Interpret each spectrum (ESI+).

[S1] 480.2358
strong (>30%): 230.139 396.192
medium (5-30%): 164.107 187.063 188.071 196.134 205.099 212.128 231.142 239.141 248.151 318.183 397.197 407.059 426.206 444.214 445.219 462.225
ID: Likely formula C23H33N3O8 ([M+H]+, ion C23H34N3O8+). Class: Carboxylic acids and derivatives. (p = 0.93). Elutes at 2.9 min.
Structure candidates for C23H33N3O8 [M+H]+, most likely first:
0.15 CC(C)CC(NCC(=O)C(O)C(O)C(O)CO)C(=O)NC(Cc1c[nH]c2ccccc12)C(=O)O (in silico)
0.04 CCC(C)C(NCC(=O)C(O)C(O)C(O)CO)C(=O)NC(Cc1c[nH]c2ccccc12)C(=O)O (in silico)
0.81 other
Assigned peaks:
m/z 164.107 C10H14NO+
m/z 188.071 C11H10NO2+
m/z 196.134 C11H18NO2+
m/z 205.099 C11H13N2O2+
m/z 212.128 C11H18NO3+
m/z 230.139 C11H20NO4+
m/z 239.141 C12H19N2O3+
m/z 248.151 C11H22NO5+
m/z 318.183 C17H24N3O3+
m/z 396.192 C22H26N3O4+ (CH8O4 lost)
m/z 426.206 C23H28N3O5+ (3 H2O lost)
m/z 444.214 C23H30N3O6+ (2 H2O lost)
m/z 462.225 C23H32N3O7+ (H2O lost)

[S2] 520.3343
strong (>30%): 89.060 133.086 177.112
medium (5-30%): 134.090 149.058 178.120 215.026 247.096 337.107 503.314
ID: Best structure, with high confidence: undecaethylene glycol, OCCOCCOCCOCCOCCOCCOCCOCCOCCOCCOCCO (C22H46O12, [M+NH4]+). (p = 0.93). Elutes at 3.2 min.
Structure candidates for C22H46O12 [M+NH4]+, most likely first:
0.93 undecaethylene glycol, OCCOCCOCCOCCOCCOCCOCCOCCOCCOCCOCCO
0.07 other
Assigned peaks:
m/z 89.060 C4H9O2+ from *CCOCCO
m/z 133.086 C6H13O3+ from *CCOCCOCCO
m/z 177.112 C8H17O4+ from *CCOCCOCCOCCO
m/z 247.096 C14H15O4+

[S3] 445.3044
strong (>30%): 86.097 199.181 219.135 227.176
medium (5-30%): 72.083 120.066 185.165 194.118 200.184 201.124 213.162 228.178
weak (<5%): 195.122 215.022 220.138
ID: Likely formula C21H40N4O6 ([M+H]+, ion C21H41N4O6+). Class: Polypeptides. (p = 0.99). Elutes at 3.5 min.
Assigned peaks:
m/z 86.097 C5H12N+
m/z 120.066 C4H10NO3+
m/z 185.165 C10H21N2O+
m/z 194.118 C11H16NO2+
m/z 199.181 C11H23N2O+
m/z 201.124 C9H17N2O3+
m/z 213.162 C11H21N2O2+
m/z 219.135 C9H19N2O4+
m/z 227.176 C12H23N2O2+

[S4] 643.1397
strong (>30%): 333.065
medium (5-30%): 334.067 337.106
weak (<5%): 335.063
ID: Ion formula C24H28N8NaO8S2+; adduct and structure open. (p = 0.98). Elutes at 3.9 min.

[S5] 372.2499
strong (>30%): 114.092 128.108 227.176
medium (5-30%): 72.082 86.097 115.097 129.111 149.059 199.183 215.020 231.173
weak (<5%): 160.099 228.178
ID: Likely formula C18H33N3O5 ([M+H]+, ion C18H34N3O5+). (p = 0.98). Elutes at 3.9 min.
Assigned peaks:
m/z 72.082 C4H10N+
m/z 86.097 C5H12N+
m/z 114.092 C6H12NO+
m/z 128.108 C7H14NO+
m/z 149.059 C9H9O2+
m/z 227.176 C12H23N2O2+

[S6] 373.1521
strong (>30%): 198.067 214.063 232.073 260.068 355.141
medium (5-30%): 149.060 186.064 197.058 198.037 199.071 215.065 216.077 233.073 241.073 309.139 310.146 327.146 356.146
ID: Ion formula C18H21N4O5+; adduct and structure open. Class: Carboxylic acids and derivatives. (p = 0.98). Elutes at 4.1 min.
Assigned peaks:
m/z 149.060 C9H9O2+
m/z 197.058 C8H9N2O4+
m/z 198.067 C11H8N3O+
m/z 214.063 C11H8N3O2+
m/z 216.077 C11H10N3O2+
m/z 232.073 C11H10N3O3+
m/z 233.073 C15H9N2O+
m/z 241.073 C12H9N4O2+
m/z 260.068 C12H10N3O4+
m/z 309.139 C17H17N4O2+ (CH2O2 + H2O lost)
m/z 327.146 C17H19N4O3+ (CH2O2 lost)
m/z 355.141 C18H19N4O4+ (H2O lost)

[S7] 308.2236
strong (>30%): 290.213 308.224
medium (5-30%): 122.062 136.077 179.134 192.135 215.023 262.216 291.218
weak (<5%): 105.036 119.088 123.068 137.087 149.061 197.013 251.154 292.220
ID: Likely formula C18H29NO3 ([M+H]+, ion C18H30NO3+). Class: Pyridines and derivatives. (p = 0.98). Elutes at 4.2 min.
Assigned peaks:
m/z 119.088 C9H11+
m/z 122.062 C7H8NO+
m/z 136.077 C8H10NO+
m/z 149.061 C9H9O2+
m/z 262.216 C17H28NO+ (CH2O2 lost)
m/z 290.213 C18H28NO2+ (H2O lost)
m/z 308.224 C18H30NO3+ (precursor)

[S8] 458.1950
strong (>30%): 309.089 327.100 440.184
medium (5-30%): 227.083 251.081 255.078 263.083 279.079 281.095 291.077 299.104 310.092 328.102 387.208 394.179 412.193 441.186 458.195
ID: Likely formula C23H27N3O7 ([M+H]+, ion C23H28N3O7+). (p = 0.93). Elutes at 4.7 min.
Assigned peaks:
m/z 227.083 C13H11N2O2+
m/z 251.081 C15H11N2O2+
m/z 255.078 C14H11N2O3+
m/z 263.083 C16H11N2O2+
m/z 299.104 C16H15N2O4+
m/z 309.089 C17H13N2O4+
m/z 394.179 C22H24N3O4+ (CH2O2 + H2O lost)
m/z 440.184 C23H26N3O6+ (H2O lost)
m/z 458.195 C23H28N3O7+ (precursor)

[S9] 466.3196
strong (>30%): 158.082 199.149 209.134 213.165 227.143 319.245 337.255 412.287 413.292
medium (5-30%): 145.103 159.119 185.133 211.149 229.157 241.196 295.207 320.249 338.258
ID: Tentative: glycocholic acid (C26H43NO6, [M+H]+), CC(CCC(=O)NCC(=O)O)C1CCC2C3C(O)CC4CC(O)CCC4(C)C3CC(O)C12C, or a close isomer. Belongs to Steroids and steroid derivatives. Elutes at 4.8 min.
Assigned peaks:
m/z 145.103 C11H13+
m/z 158.082 C7H12NO3+
m/z 159.119 C12H15+
m/z 185.133 C14H17+
m/z 199.149 C15H19+
m/z 209.134 C16H17+
m/z 211.149 C16H19+
m/z 213.165 C16H21+
m/z 227.143 C16H19O+
m/z 241.196 C18H25+
m/z 319.245 C24H31+
m/z 337.255 C24H33O+
m/z 412.287 C26H38NO3+ (3 H2O lost)

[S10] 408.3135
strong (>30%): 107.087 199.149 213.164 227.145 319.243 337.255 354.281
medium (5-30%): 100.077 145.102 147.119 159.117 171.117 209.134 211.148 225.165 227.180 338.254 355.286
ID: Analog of glycocholic acid (CC(CCC(=O)NCC(=O)O)C1CCC2C3C(O)CC4CC(O)CCC4(C)C3CC(O)C12C); mass difference -58.0055, -C2H2O2. So [M+H]+ of C24H41NO4. The scaffold is a hypothesis. Elutes at 4.8 min.
Assigned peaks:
m/z 100.077 C5H10NO+
m/z 107.087 C8H11+
m/z 145.102 C11H13+
m/z 147.119 C11H15+
m/z 159.117 C12H15+
m/z 171.117 C13H15+
m/z 199.149 C15H19+
m/z 209.134 C16H17+
m/z 211.148 C16H19+
m/z 213.164 C16H21+
m/z 319.243 C24H31+ (H11NO4 lost)
m/z 337.255 C24H33O+ (H9NO3 lost)
m/z 354.281 C24H36NO+ (3 H2O lost)

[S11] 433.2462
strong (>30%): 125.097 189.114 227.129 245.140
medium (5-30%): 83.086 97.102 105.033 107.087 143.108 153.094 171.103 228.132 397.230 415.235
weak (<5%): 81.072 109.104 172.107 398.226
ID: Ion formula probably C21H37O9+. Elutes at 4.9 min.
Assigned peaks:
m/z 81.072 C6H9+
m/z 83.086 C6H11+
m/z 97.102 C7H13+
m/z 105.033 C7H5O+
m/z 107.087 C8H11+
m/z 125.097 C8H13O+
m/z 143.108 C8H15O2+
m/z 171.103 C9H15O3+
m/z 189.114 C9H17O4+
m/z 227.129 C12H19O4+
m/z 245.140 C12H21O5+
m/z 415.235 C21H35O8+ (H2O lost)

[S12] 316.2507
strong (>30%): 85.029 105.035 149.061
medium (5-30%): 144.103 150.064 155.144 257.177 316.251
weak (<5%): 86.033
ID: Fragments are those of a acylcarnitine. Mass fits CAR 10:0, C17H33NO4, as [M+H]+. Elutes at 5.0 min.
Assigned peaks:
m/z 85.029 C4H5O2+
m/z 105.035 C7H5O+
m/z 144.103 C7H14NO2+
m/z 149.061 C9H9O2+
m/z 155.144 C10H19O+
m/z 257.177 C14H25O4+ (C3H9N lost)
m/z 316.251 C17H34NO4+ (precursor)

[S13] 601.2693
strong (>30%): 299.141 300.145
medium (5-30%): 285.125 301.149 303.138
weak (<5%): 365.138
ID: Likely formula C33H36N4O7 ([M+H]+, ion C33H37N4O7+). Class: Tetrapyrroles and derivatives. (p = 0.95). Elutes at 5.1 min.
Assigned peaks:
m/z 285.125 C16H17N2O3+
m/z 299.141 C17H19N2O3+

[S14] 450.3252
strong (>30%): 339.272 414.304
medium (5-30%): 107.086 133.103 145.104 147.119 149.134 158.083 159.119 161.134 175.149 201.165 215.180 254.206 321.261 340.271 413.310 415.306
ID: Level 3: C26H43NO5 | [M+H]+ | Glycoursodeoxycholic acid or isomer | C1CC2C(C(O)CC3CC(O)CCC32C)C2CCC(C(C)CCC(=O)NCC(=O)O)C12C Could also be glycodeoxycholic acid (CC(CCC(=O)NCC(=O)O)C1CCC2C3CCC4CC(O)CCC4(C)C3CC(O)C12C). Elutes at 5.3 min.
Assigned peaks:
m/z 107.086 C8H11+
m/z 133.103 C10H13+
m/z 147.119 C11H15+
m/z 149.134 C11H17+
m/z 158.083 C7H12NO3+
m/z 161.134 C12H17+
m/z 175.149 C13H19+
m/z 201.165 C15H21+
m/z 215.180 C16H23+
m/z 321.261 C24H33+
m/z 339.272 C24H35O+
m/z 414.304 C26H40NO3+ (2 H2O lost)

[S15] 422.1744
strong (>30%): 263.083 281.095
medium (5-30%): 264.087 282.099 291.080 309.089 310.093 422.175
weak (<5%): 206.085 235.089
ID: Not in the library, but it fragments like a known compound (CC(C)CC(NC(=O)c1cc(-c2ccccn2)nc2ccccc12)C(=O)O) offset by +58.0055 = +C2H2O2. That gives C23H23N3O5 ([M+H]+). The formula is firmer than the structure. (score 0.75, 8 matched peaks). Elutes at 5.4 min.
Assigned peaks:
m/z 235.089 C15H11N2O+
m/z 263.083 C16H11N2O2+
m/z 422.175 C23H24N3O5+ (precursor)

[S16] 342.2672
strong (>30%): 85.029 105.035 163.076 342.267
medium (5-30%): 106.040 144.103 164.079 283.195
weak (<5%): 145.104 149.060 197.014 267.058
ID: Lipid: CAR 12:1 (C19H35NO4, [M+H]+). Elutes at 5.4 min.
Assigned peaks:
m/z 85.029 C4H5O2+
m/z 105.035 C7H5O+
m/z 144.103 C7H14NO2+
m/z 149.060 C9H9O2+
m/z 163.076 C10H11O2+
m/z 342.267 C19H36NO4+ (precursor)

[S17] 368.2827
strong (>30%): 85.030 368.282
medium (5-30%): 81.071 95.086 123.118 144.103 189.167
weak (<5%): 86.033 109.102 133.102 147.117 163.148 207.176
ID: [M+H]+ of CAR 14:2, C21H37NO4 (rule-based lipid annotation). Elutes at 5.7 min.
Assigned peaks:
m/z 81.071 C6H9+
m/z 85.030 C4H5O2+
m/z 95.086 C7H11+
m/z 109.102 C8H13+
m/z 123.118 C9H15+
m/z 133.102 C10H13+
m/z 144.103 C7H14NO2+
m/z 163.148 C12H19+
m/z 368.282 C21H38NO4+ (precursor)

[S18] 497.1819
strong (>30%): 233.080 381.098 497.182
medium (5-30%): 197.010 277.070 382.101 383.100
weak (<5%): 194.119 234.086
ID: Likely formula C25H30O9 ([M+Na]+, ion C25H30NaO9+). (p = 0.91). Elutes at 5.7 min.
Assigned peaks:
m/z 197.010 C8H5O6+
m/z 381.098 C19H18NaO7+
m/z 497.182 C25H30NaO9+ (precursor)

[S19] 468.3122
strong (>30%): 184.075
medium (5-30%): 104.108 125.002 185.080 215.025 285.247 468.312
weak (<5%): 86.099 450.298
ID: Lipid: LPC 14:0 (C22H46NO7P, [M+H]+). Elutes at 5.9 min.
Assigned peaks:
m/z 104.108 C5H14NO+
m/z 125.002 C2H6O4P+
m/z 450.298 C22H45NO6P+ (H2O lost)
m/z 468.312 C22H47NO7P+ (precursor)

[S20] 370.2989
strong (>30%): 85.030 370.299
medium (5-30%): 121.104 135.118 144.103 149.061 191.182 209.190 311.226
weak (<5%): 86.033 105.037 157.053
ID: Fragments are those of a acylcarnitine. Mass fits CAR 14:1, C21H39NO4, as [M+H]+. Double-bond position and branching are not determined. Elutes at 6.0 min.
Assigned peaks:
m/z 85.030 C4H5O2+
m/z 135.118 C10H15+
m/z 144.103 C7H14NO2+
m/z 149.061 C9H9O2+
m/z 209.190 C14H25O+
m/z 311.226 C18H31O4+ (C3H9N lost)
m/z 370.299 C21H40NO4+ (precursor)

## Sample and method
Organism: Homo sapiens
Instrument: maXis
Preparation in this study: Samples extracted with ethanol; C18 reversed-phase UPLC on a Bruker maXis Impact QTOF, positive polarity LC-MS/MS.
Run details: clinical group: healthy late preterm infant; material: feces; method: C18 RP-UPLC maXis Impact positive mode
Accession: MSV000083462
